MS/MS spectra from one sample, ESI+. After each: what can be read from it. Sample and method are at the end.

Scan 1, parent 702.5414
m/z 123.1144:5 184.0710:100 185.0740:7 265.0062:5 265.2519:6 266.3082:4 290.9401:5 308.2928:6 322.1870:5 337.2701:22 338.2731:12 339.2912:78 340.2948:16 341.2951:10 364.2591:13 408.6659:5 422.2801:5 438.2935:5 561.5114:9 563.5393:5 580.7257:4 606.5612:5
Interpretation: Composition C39H77NO7P+; not identified further. Likely class: Glycerophospholipids. Confidence 0.96. Observed at 6.7 min.
Peak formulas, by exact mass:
265.2519 = C18H33O+
308.2928 = C20H38NO+
337.2701 = C21H37O3+
438.2935 = C21H45NO6P+
563.5393 = C37H71O3+

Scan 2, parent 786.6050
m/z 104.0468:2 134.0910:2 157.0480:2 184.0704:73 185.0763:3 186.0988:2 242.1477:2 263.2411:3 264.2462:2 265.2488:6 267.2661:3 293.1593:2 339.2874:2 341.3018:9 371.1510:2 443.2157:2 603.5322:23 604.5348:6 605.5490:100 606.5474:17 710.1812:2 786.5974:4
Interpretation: Composition C44H85NO8P+; not identified further. Likely class: Glycerophospholipids. Confidence 0.98. Observed at 6.4 min.
Peak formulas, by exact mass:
341.3018 = C21H41O3+
603.5322 = C39H71O4+
605.5490 = C39H73O4+
606.5474 = C38H72NO4+
786.5974 = C44H85NO8P+ (precursor)

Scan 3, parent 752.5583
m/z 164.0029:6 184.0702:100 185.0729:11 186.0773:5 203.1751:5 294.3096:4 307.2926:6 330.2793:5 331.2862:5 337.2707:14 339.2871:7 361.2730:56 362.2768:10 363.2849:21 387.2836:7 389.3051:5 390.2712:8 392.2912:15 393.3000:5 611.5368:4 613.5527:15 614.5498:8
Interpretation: Composition C41H80NNaO7P+; not identified further. Likely class: Glycerophospholipids. Another ion of the same compound would help confirm this. Confidence 0.91. Observed at 9.1 min.
Peak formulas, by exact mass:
330.2793 = C22H36NO+
363.2849 = C21H40NaO3+
390.2712 = C18H42NNaO4P+
611.5368 = C39H72NaO3+
613.5527 = C39H74NaO3+

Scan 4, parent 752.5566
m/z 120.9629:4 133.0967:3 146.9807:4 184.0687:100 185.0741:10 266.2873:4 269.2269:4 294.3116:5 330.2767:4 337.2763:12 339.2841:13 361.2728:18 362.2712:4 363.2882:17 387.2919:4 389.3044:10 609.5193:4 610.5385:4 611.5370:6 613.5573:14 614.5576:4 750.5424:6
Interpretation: Composition C41H80NNaO7P+; not identified further. Likely class: Glycerophospholipids. Another ion of the same compound would help confirm this. Confidence 0.97. Observed at 8.8 min.
Peak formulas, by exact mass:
339.2841 = C19H40NaO3+
611.5370 = C39H72NaO3+

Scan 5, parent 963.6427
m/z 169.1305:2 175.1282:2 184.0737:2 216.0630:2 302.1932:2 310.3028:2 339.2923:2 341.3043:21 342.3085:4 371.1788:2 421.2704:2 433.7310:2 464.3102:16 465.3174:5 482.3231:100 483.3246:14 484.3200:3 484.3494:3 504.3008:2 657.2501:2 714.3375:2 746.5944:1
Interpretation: Composition C46H97N2O14P2+; not identified further. Likely class: Glycerophospholipids. Confidence 0.95. Observed at 7.3 min.

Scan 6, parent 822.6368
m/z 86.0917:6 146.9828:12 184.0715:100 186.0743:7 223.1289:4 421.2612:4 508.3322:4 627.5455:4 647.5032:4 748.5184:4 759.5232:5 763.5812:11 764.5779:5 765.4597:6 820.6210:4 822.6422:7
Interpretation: C48H89NO7P+; most likely C48H88NO7P as [M+H]+. No structure assigned. Likely class: Glycerophospholipids. Confidence 0.94. Observed at 10.7 min.
Peak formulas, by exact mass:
146.9828 = C4H4O4P+
822.6422 = C48H89NO7P+ (precursor)

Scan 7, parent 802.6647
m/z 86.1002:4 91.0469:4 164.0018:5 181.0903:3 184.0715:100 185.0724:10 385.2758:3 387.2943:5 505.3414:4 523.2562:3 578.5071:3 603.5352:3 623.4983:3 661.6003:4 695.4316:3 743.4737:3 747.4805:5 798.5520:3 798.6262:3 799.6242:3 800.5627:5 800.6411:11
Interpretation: Level 3: PC O-38:1 | C46H92NO7P | [M+H]+. Observed at 10.3 min.

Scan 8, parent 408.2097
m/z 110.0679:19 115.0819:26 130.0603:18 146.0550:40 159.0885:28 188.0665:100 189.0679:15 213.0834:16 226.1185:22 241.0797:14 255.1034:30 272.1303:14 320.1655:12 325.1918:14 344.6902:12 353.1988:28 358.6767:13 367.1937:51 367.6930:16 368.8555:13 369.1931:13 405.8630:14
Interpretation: Composition C18H31N3NaO6+; not identified further. Another ion of the same compound would help confirm this. Confidence 0.93. Observed at 3.3 min.
Peak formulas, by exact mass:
110.0679 = C3H9N3Na+
130.0603 = C4H8N3O2+
146.0550 = C4H8N3O3+
159.0885 = C8H12N2Na+
213.0834 = C7H14N2NaO4+

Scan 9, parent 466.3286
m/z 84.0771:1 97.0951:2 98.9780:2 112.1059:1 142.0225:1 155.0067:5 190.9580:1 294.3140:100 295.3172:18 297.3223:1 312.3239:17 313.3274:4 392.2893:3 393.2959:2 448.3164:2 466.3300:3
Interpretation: C23H49NO6P+; most likely C23H48NO6P as [M+H]+. No structure assigned. Likely class: Glycerophospholipids. Confidence 0.98. Observed at 7.5 min.
Chance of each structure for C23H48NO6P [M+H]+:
0.09 CCCCCCCCC=CCCCCCCCCNCCOP(=O)(O)OCC(O)CO (in silico)
0.91 none of these
Peak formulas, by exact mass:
294.3140 = C20H40N+
312.3239 = C20H42NO+
466.3300 = C23H49NO6P+ (precursor)

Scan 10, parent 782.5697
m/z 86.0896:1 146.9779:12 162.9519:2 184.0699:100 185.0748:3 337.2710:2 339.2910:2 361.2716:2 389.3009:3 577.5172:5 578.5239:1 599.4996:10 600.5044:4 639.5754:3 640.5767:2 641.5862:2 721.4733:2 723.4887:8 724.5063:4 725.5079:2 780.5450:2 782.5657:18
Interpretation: Composition C42H82NNaO8P+; not identified further. Likely class: Glycerophospholipids. Confidence 0.97. Observed at 9.0 min.
Peak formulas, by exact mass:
723.4887 = C39H73NaO8P+ loss of C3H9N
782.5657 = C42H82NNaO8P+ (precursor)

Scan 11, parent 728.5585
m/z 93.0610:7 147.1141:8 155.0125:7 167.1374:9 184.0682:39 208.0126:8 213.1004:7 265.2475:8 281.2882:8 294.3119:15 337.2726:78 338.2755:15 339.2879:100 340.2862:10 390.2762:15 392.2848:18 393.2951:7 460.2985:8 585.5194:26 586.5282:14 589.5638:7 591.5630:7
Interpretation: Composition C41H79NO7P+; not identified further. Likely class: Glycerophospholipids. Confidence 0.97. Observed at 6.9 min.
Peak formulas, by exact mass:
337.2726 = C21H37O3+
339.2879 = C21H39O3+
340.2862 = C20H38NO3+
586.5282 = C35H73NO3P+

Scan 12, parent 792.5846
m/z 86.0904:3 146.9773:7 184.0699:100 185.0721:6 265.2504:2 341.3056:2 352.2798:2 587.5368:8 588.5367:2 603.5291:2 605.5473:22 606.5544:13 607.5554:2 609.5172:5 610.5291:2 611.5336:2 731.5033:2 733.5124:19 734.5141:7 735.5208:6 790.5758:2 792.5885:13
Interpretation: Level 4: C44H84NNaO7P+. Observed at 8.9 min.
Peak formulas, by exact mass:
733.5124 = C41H75NaO7P+ loss of C3H9N
792.5885 = C44H84NNaO7P+ (precursor)

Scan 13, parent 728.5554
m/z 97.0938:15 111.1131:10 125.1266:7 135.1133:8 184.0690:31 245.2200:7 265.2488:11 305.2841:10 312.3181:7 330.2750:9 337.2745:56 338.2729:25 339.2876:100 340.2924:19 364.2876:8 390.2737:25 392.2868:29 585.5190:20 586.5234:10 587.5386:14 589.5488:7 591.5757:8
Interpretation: Composition C41H79NO7P+; not identified further. Likely class: Glycerophospholipids. Confidence 0.94. Observed at 7.4 min.
Peak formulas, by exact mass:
305.2841 = C21H37O+
337.2745 = C21H37O3+
339.2876 = C21H39O3+
390.2737 = C20H41NO4P+
587.5386 = C39H71O3+

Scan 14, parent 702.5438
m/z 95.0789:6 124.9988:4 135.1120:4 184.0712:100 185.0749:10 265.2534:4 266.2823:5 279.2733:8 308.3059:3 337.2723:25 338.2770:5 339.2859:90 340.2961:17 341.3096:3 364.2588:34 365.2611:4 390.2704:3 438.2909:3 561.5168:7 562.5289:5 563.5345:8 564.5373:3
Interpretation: Composition C39H77NO7P+; not identified further. Likely class: Glycerophospholipids. Confidence 1.00. Observed at 7.2 min.
Peak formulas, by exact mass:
124.9988 = C2H6O4P+
265.2534 = C18H33O+
266.2823 = C18H36N+
337.2723 = C21H37O3+
339.2859 = C21H39O3+
364.2588 = C18H39NO4P+
562.5289 = C33H73NO3P+

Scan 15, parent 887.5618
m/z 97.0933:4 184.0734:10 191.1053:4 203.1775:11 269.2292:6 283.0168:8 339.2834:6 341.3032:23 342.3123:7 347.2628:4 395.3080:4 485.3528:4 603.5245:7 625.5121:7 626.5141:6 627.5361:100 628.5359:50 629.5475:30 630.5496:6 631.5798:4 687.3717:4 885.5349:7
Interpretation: C47H84O13P+; most likely C47H83O13P as [M+H]+. No structure assigned. Likely class: Glycerophospholipids. Confidence 0.94. Observed at 7.5 min.
Peak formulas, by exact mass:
203.1775 = C15H23+
283.0168 = C15H8O4P+
341.3032 = C21H41O3+
627.5361 = C41H71O4+
629.5475 = C41H73O4+

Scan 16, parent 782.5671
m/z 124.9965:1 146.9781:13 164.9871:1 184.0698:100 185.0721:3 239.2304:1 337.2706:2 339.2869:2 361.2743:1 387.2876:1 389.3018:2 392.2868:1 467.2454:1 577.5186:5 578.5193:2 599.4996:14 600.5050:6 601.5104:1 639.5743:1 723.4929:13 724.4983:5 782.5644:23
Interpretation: Composition C42H82NNaO8P+; not identified further. Likely class: Glycerophospholipids. Confidence 0.97. Observed at 9.5 min.
Peak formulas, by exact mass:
723.4929 = C39H73NaO8P+ loss of C3H9N
782.5644 = C42H82NNaO8P+ (precursor)

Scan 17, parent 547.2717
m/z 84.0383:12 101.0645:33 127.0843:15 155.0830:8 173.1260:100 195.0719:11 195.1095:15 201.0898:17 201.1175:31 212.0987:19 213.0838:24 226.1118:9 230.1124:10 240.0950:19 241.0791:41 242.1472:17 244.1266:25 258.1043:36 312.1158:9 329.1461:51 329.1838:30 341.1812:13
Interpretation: C22H39N6O10+; most likely C22H38N6O10 as [M+H]+. No structure assigned. Confidence 0.90. Observed at 0.7 min.
Peak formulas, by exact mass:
195.0719 = C4H11N4O5+
201.0898 = C13H13O2+
230.1124 = C9H16N3O4+
258.1043 = C5H16N5O7+

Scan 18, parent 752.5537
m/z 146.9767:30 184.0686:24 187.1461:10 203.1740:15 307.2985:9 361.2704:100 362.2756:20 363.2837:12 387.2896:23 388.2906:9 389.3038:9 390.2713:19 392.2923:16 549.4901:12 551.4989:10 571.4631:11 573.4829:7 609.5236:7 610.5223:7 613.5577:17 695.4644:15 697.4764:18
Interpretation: Composition C43H79NO7P+; not identified further. Likely class: Glycerophospholipids. Confidence 0.98. Observed at 10.2 min.
Peak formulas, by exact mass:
187.1461 = C14H19+
307.2985 = C21H39O+
361.2704 = C23H37O3+
387.2896 = C25H39O3+
389.3038 = C25H41O3+
551.4989 = C35H67O4+
613.5577 = C41H73O3+

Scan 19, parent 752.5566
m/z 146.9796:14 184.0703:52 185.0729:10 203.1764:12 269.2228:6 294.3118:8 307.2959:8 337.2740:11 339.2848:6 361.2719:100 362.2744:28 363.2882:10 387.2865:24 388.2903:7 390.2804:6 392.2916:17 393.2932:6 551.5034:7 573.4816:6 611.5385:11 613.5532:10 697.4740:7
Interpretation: Composition C43H79NO7P+; not identified further. Likely class: Glycerophospholipids. Confidence 0.99. Observed at 9.5 min.
Peak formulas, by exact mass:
307.2959 = C21H39O+
337.2740 = C21H37O3+
361.2719 = C23H37O3+
363.2882 = C23H39O3+
387.2865 = C25H39O3+
551.5034 = C35H67O4+
611.5385 = C41H71O3+
613.5532 = C41H73O3+

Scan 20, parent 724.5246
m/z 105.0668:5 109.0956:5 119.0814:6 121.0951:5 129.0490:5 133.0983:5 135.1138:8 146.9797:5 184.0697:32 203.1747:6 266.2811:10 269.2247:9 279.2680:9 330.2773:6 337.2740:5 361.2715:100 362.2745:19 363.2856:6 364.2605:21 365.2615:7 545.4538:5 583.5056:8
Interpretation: Composition C41H75NO7P+; not identified further. Likely class: Glycerophospholipids. Confidence 1.00. Observed at 10.0 min.
Peak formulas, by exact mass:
266.2811 = C18H36N+
269.2247 = C20H29+
279.2680 = C19H35O+
330.2773 = C22H36NO+
337.2740 = C21H37O3+
361.2715 = C23H37O3+
363.2856 = C23H39O3+
545.4538 = C35H61O4+
583.5056 = C39H67O3+

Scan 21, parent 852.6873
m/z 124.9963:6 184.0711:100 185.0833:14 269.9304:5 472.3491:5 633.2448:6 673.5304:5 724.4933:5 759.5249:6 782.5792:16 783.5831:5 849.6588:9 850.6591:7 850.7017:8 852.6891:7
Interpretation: Lipid: PC O-42:4 (C50H94NO7P, [M+H]+). Sum composition; the individual chains are not resolved. Observed at 10.3 min.

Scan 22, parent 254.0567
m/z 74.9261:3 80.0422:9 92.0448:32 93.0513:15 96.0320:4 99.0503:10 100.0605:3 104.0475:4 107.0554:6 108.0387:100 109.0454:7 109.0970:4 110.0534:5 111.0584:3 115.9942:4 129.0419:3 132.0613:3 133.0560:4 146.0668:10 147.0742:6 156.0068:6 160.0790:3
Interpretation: C10H12N3O3S+; most likely C10H11N3O3S as [M+H]+. No structure assigned. Confidence 0.97. Observed at 3.7 min.

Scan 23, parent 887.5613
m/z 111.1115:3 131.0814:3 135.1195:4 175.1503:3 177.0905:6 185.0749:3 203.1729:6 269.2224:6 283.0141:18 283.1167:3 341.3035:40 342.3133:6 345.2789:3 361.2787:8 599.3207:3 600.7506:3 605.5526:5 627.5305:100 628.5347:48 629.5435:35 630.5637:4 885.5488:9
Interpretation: C47H84O13P+; most likely C47H83O13P as [M+H]+. No structure assigned. Likely class: Glycerophospholipids. Confidence 0.94. Observed at 7.0 min.
Peak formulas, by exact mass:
177.0905 = C11H13O2+
283.0141 = C15H8O4P+
341.3035 = C21H41O3+
605.5526 = C39H73O4+

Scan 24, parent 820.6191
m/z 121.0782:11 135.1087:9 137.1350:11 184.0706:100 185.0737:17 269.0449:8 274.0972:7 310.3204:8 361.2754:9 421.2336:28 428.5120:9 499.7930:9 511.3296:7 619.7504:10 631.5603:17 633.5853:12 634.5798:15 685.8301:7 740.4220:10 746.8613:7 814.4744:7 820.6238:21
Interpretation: ether phosphatidylcholine; PC O-40:6; C48H86NO7P; [M+H]+. Observed at 7.1 min.
Peak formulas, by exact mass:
633.5853 = C41H77O4+
820.6238 = C48H87NO7P+ (precursor)

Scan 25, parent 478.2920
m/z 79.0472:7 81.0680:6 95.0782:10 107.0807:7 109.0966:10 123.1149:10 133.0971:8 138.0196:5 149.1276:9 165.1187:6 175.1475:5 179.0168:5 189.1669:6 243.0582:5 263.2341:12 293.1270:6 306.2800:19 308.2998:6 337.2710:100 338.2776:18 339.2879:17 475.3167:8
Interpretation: Lipid: LPE 18:2 (C23H44NO7P, [M+H]+). Observed at 6.4 min.
Peak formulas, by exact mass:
138.0196 = C6H4NO3+
175.1475 = C13H19+
263.2341 = C18H31O+
306.2800 = C20H36NO+
337.2710 = C21H37O3+
339.2879 = C21H39O3+

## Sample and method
Source: Homo sapiens
Mass spectrometer: maXis
Clinical group: cystic fibrosis
Material: sputum
Extract: ethyl acetate and methanol
Method: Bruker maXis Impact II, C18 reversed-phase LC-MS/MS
Study: Longitudinal CF Sputum Samples
